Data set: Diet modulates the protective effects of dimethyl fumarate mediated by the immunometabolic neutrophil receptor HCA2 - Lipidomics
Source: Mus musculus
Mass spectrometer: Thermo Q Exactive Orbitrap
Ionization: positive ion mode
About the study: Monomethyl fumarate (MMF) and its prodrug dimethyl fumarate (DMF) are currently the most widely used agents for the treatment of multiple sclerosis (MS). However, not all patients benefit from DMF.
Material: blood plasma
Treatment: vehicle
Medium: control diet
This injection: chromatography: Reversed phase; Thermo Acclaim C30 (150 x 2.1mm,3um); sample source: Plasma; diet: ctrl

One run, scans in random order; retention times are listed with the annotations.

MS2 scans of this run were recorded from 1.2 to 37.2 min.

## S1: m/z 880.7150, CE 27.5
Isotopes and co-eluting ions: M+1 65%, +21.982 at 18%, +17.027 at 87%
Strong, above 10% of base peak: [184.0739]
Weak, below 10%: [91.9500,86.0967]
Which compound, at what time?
Lipid: PC O-44:4 (C52H98NO7P, [M+H]+). It comes off at 17.9 min.
Fragment ions: 86.0967 C5H12N+; 184.0739 C5H15NO4P+

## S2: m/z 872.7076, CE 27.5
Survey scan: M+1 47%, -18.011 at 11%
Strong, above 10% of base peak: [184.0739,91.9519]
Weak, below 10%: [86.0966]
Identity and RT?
Lipid: PC 42:1 (C50H98NO8P, [M+H]+). Only the total of carbons and double bonds is known. It comes off at 18.0 min.
Fragment ions: 86.0966 C5H12N+; 184.0739 C5H15NO4P+

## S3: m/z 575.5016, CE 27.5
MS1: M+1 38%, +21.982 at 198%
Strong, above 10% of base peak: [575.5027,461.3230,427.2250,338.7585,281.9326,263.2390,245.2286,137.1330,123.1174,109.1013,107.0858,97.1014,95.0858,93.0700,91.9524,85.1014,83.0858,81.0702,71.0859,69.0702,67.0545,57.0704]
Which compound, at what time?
The ion is C37H67O4+. It comes off at 18.8 min.
Fragment ions: 57.0704 C4H9+; 67.0545 C5H7+; 69.0702 C5H9+; 71.0859 C5H11+; 81.0702 C6H9+; 83.0858 C6H11+; 85.1014 C6H13+; 93.0700 C7H9+; 95.0858 C7H11+; 97.1014 C7H13+; 107.0858 C8H11+; 109.1013 C8H13+; 123.1174 C9H15+; 137.1330 C10H17+; 245.2286 C18H29+; 263.2390 C18H31O+; 575.5027 C37H67O4+ (precursor)

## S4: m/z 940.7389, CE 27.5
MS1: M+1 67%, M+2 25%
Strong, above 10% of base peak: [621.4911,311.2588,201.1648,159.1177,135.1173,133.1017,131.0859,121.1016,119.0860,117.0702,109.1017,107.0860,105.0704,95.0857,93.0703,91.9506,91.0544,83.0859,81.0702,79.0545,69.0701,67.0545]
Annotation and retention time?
Best ion formula, uncertain: C61H98NO6+. It comes off at 18.5 min.
Fragment ions: 67.0545 C5H7+; 69.0701 C5H9+; 79.0545 C6H7+; 81.0702 C6H9+; 83.0859 C6H11+; 91.0544 C7H7+; 93.0703 C7H9+; 95.0857 C7H11+; 105.0704 C8H9+; 107.0860 C8H11+; 109.1017 C8H13+; 117.0702 C9H9+; 119.0860 C9H11+; 121.1016 C9H13+; 131.0859 C10H11+; 133.1017 C10H13+; 135.1173 C10H15+; 159.1177 C12H15+; 201.1648 C15H21+; 311.2588 C19H35O3+; 621.4911 C41H65O4+

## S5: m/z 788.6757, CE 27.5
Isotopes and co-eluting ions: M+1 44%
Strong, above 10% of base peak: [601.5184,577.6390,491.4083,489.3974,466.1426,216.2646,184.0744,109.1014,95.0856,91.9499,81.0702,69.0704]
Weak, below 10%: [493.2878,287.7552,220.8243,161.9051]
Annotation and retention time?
Lipid: TG 46:4 (C49H86O6, [M+NH4]+). It comes off at 18.4 min.
Fragment ions: 69.0704 C5H9+; 81.0702 C6H9+; 95.0856 C7H11+; 109.1014 C8H13+; 489.3974 C31H53O4+; 491.4083 C31H55O4+; 601.5184 C39H69O4+

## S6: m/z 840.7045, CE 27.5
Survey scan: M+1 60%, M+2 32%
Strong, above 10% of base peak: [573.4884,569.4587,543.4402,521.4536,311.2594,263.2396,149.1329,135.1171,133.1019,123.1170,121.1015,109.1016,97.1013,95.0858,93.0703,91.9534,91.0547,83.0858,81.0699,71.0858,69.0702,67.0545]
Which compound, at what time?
Lipid: TG 50:6 (C53H90O6, [M+NH4]+). It comes off at 18.8 min.
Fragment ions: 67.0545 C5H7+; 69.0702 C5H9+; 71.0858 C5H11+; 81.0699 C6H9+; 83.0858 C6H11+; 91.0547 C7H7+; 93.0703 C7H9+; 95.0858 C7H11+; 97.1013 C7H13+; 109.1016 C8H13+; 121.1015 C9H13+; 123.1170 C9H15+; 133.1019 C10H13+; 135.1171 C10H15+; 149.1329 C11H17+; 263.2396 C18H31O+; 311.2594 C19H35O3+; 543.4402 C35H59O4+; 569.4587 C37H61O4+; 573.4884 C37H65O4+

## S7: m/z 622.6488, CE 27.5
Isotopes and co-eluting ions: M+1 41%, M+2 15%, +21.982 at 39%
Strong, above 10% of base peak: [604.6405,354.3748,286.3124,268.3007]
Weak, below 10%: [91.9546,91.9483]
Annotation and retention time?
Ion C41H84NO2+, likely [M+H]+ of C41H83NO2; structure open. Class: Fatty Acyls. It comes off at 18.3 min.
Fragment ions: 268.3007 C18H38N+; 286.3124 C18H40NO+; 354.3748 C23H48NO+; 604.6405 C41H82NO+ loss of H2O
Ranked candidates for C41H83NO2 [M+H]+: CCCCCCCCCCCCCCCCCCCCCCC(=O)NC(C)C(O)CCCCCCCCCCCCCCC (in silico) 0.19; not listed 0.81

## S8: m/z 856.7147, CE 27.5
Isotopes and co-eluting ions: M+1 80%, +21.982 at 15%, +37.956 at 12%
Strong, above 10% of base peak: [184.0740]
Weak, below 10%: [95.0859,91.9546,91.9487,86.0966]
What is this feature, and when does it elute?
ether phosphatidylcholine; PC O-42:2; C50H98NO7P; [M+H]+. It comes off at 18.1 min.
Fragment ions: 86.0966 C5H12N+; 95.0859 C7H11+; 184.0740 C5H15NO4P+

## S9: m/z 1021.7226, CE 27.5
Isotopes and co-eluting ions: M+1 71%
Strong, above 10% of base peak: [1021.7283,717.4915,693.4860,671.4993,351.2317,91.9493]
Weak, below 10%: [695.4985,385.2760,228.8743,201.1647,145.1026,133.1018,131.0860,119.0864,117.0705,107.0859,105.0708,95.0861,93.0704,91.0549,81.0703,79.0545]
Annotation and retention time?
Best ion formula, uncertain: C67H98NaO6+. It comes off at 18.6 min.
Fragment ions: 79.0545 C6H7+; 81.0703 C6H9+; 91.0549 C7H7+; 93.0704 C7H9+; 95.0861 C7H11+; 105.0708 C8H9+; 107.0859 C8H11+; 117.0705 C9H9+; 119.0864 C9H11+; 131.0860 C10H11+; 133.1018 C10H13+; 145.1026 C11H13+; 201.1647 C15H21+; 385.2760 C25H37O3+; 671.4993 C43H68NaO4+; 695.4985 C45H68NaO4+; 1021.7283 C67H98NaO6+ (precursor)

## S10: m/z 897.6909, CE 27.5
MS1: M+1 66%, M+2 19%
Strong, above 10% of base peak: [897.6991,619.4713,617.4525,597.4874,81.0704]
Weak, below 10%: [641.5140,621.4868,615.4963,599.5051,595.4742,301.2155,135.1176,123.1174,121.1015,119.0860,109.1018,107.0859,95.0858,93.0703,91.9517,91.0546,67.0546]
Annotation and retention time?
Ion C57H94NaO6+, likely [M+Na]+ of C57H94O6; structure open. Class: Glycerolipids. It comes off at 18.9 min.
Fragment ions: 67.0546 C5H7+; 81.0704 C6H9+; 91.0546 C7H7+; 93.0703 C7H9+; 95.0858 C7H11+; 107.0859 C8H11+; 109.1018 C8H13+; 119.0860 C9H11+; 121.1015 C9H13+; 123.1174 C9H15+; 135.1176 C10H15+; 617.4525 C39H62NaO4+; 897.6991 C57H94NaO6+ (precursor)

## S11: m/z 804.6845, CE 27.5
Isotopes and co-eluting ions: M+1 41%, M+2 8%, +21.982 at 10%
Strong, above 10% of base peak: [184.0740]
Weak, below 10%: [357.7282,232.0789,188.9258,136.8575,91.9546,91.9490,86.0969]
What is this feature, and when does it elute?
[M+H]+ of PC O-38:0, C46H94NO7P (rule-based lipid annotation). It comes off at 17.9 min.
Fragment ions: 86.0969 C5H12N+; 184.0740 C5H15NO4P+

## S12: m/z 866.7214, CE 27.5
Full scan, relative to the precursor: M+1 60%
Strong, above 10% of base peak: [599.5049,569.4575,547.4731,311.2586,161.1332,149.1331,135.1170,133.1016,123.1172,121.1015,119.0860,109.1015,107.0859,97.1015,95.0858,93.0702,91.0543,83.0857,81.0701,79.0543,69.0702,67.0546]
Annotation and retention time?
Level 3: TG 52:7 | C55H92O6 | [M+NH4]+. Sum composition; the individual chains are not resolved. It comes off at 18.8 min.
Fragment ions: 67.0546 C5H7+; 69.0702 C5H9+; 79.0543 C6H7+; 81.0701 C6H9+; 83.0857 C6H11+; 91.0543 C7H7+; 93.0702 C7H9+; 95.0858 C7H11+; 97.1015 C7H13+; 107.0859 C8H11+; 109.1015 C8H13+; 119.0860 C9H11+; 121.1015 C9H13+; 123.1172 C9H15+; 133.1016 C10H13+; 135.1170 C10H15+; 149.1331 C11H17+; 161.1332 C12H17+; 311.2586 C19H35O3+; 547.4731 C35H63O4+; 569.4575 C37H61O4+; 599.5049 C39H67O4+

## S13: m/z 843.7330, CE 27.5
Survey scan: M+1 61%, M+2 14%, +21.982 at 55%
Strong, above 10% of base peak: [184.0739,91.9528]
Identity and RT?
sphingomyelin; SM 44:1;O2; C49H99N2O6P; [M+H]+. Only the total of carbons and double bonds is known. It comes off at 18.0 min.
Fragment ions: 184.0739 C5H15NO4P+

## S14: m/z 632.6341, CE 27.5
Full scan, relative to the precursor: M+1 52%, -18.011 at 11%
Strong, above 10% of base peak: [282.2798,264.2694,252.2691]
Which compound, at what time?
ceramide; Cer 18:1;O2/24:0; C42H83NO3; [M+H-H2O]+. It comes off at 17.7 min.
Fragment ions: 252.2691 C17H34N+; 264.2694 C18H34N+; 282.2798 C18H36NO+

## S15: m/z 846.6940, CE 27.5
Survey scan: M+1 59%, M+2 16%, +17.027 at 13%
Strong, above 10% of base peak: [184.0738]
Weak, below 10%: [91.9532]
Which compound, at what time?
[M+H]+ of PC 40:0, C48H96NO8P (rule-based lipid annotation). Sum composition; the individual chains are not resolved. It comes off at 18.0 min.
Fragment ions: 184.0738 C5H15NO4P+

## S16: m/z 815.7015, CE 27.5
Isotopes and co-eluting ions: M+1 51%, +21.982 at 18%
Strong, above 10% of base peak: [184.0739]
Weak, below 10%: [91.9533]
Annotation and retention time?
[M+H]+ of SM 42:1;O2, C47H95N2O6P (rule-based lipid annotation). Sum composition; the individual chains are not resolved. It comes off at 17.9 min.
Fragment ions: 184.0739 C5H15NO4P+

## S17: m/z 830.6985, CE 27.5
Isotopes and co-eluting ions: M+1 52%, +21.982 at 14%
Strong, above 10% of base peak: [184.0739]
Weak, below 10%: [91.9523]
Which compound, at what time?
Lipid: PC O-40:1 (C48H96NO7P, [M+H]+). It comes off at 17.9 min.
Fragment ions: 184.0739 C5H15NO4P+

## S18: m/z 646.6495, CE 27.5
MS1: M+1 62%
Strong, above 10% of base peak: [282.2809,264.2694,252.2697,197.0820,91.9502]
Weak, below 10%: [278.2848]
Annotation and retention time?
Cer 18:1;O2/25:0, C43H85NO3, [M+H-H2O]+; ceramide by its class-specific fragments. It comes off at 18.3 min.
Fragment ions: 252.2697 C17H34N+; 264.2694 C18H34N+; 278.2848 C19H36N+; 282.2809 C18H36NO+

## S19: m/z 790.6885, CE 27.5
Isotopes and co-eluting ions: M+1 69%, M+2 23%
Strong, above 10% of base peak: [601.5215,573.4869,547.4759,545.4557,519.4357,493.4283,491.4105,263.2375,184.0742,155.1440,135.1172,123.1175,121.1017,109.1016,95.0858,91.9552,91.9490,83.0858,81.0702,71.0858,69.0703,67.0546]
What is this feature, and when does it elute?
triacylglycerol; TG 46:3; C49H88O6; [M+NH4]+. Only the total of carbons and double bonds is known. It comes off at 18.9 min.
Fragment ions: 67.0546 C5H7+; 69.0703 C5H9+; 71.0858 C5H11+; 81.0702 C6H9+; 83.0858 C6H11+; 95.0858 C7H11+; 109.1016 C8H13+; 121.1017 C9H13+; 123.1175 C9H15+; 135.1172 C10H15+; 155.1440 C10H19O+; 263.2375 C18H31O+; 491.4105 C31H55O4+; 493.4283 C31H57O4+; 545.4557 C35H61O4+; 547.4759 C35H63O4+; 573.4869 C37H65O4+; 601.5215 C39H69O4+

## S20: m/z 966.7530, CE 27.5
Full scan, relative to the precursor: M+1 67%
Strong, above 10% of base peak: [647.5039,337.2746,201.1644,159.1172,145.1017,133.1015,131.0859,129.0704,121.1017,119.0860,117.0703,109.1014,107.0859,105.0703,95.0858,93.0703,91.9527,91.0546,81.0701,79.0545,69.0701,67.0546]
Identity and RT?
Ion C63H100NO6+, likely [M+NH4]+ of C63H96O6; structure open. Class: Glycerolipids. It comes off at 18.6 min.
Fragment ions: 67.0546 C5H7+; 69.0701 C5H9+; 79.0545 C6H7+; 81.0701 C6H9+; 91.0546 C7H7+; 93.0703 C7H9+; 95.0858 C7H11+; 105.0703 C8H9+; 107.0859 C8H11+; 109.1014 C8H13+; 117.0703 C9H9+; 119.0860 C9H11+; 121.1017 C9H13+; 129.0704 C10H9+; 131.0859 C10H11+; 133.1015 C10H13+; 145.1017 C11H13+; 159.1172 C12H15+; 201.1644 C15H21+; 337.2746 C21H37O3+; 647.5039 C43H67O4+

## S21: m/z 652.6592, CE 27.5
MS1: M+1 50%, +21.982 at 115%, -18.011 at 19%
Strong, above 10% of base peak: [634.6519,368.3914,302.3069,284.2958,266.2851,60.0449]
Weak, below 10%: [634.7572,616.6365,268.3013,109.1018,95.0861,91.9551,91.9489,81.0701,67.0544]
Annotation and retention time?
[M+H]+ of Cer 42:0;O2, C42H85NO3; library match, given at the level the spectrum supports. Compound class: ceramide. It comes off at 18.3 min.
Fragment ions: 95.0861 C7H11+; 109.1018 C8H13+; 266.2851 C18H36N+; 268.3013 C18H38N+; 284.2958 C18H38NO+; 302.3069 C18H40NO2+; 368.3914 C24H50NO+; 634.6519 C42H84NO2+ loss of H2O
